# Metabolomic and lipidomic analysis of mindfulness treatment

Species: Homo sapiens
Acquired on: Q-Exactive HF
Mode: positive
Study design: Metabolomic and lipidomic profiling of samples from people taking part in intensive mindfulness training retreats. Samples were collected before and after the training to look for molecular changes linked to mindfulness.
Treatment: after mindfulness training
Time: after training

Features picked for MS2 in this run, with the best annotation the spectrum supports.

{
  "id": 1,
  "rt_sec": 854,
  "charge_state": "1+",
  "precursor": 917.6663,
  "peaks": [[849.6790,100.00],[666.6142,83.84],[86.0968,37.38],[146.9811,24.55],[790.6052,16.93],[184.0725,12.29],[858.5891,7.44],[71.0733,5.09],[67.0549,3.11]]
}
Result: No annotation.

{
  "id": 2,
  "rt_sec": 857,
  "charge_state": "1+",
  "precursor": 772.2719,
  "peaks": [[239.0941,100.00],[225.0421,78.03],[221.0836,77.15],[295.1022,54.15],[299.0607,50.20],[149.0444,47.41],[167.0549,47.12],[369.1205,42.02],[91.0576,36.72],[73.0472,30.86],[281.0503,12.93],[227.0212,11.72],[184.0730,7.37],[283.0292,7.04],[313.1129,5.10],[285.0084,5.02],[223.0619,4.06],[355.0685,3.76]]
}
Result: Unassigned.

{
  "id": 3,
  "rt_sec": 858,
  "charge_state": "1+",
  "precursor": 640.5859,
  "peaks": [[605.5486,100.00,"C39H73O4+"],[339.2886,82.96,"C21H39O3+"],[341.3037,80.52],[622.6100,62.84],[60.0450,60.84],[282.2784,41.77,"C18H36NO+"],[57.0705,39.53,"C4H9+"],[95.0858,38.40,"C7H11+"],[81.0703,32.96,"C6H9+"],[83.0859,32.47,"C6H11+"],[264.2672,30.27],[71.0860,29.76,"C5H11+"],[69.0704,28.71,"C5H9+"],[300.2876,27.22],[97.1015,26.27,"C7H13+"],[67.0548,22.29,"C5H7+"],[109.1011,20.72,"C8H13+"],[55.0548,14.14,"C4H7+"],[85.1013,14.06,"C6H13+"],[265.2514,13.84],[340.3564,12.89,"C22H46NO+"],[121.1010,12.13,"C9H13+"],[135.1164,11.98,"C10H15+"],[313.2712,10.60],[93.0699,9.59,"C7H9+"],[318.2973,9.58],[111.1165,8.80,"C8H15+"],[123.1162,8.49,"C9H15+"],[367.3183,5.10],[604.5969,5.01],[107.0852,4.43,"C8H11+"],[79.0543,4.19,"C6H7+"],[272.2588,3.76],[270.2755,3.38],[283.2629,3.28],[149.1322,3.05]]
}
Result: Ion formula C39H78NO5+; adduct and structure open. Class: Glycerolipids.
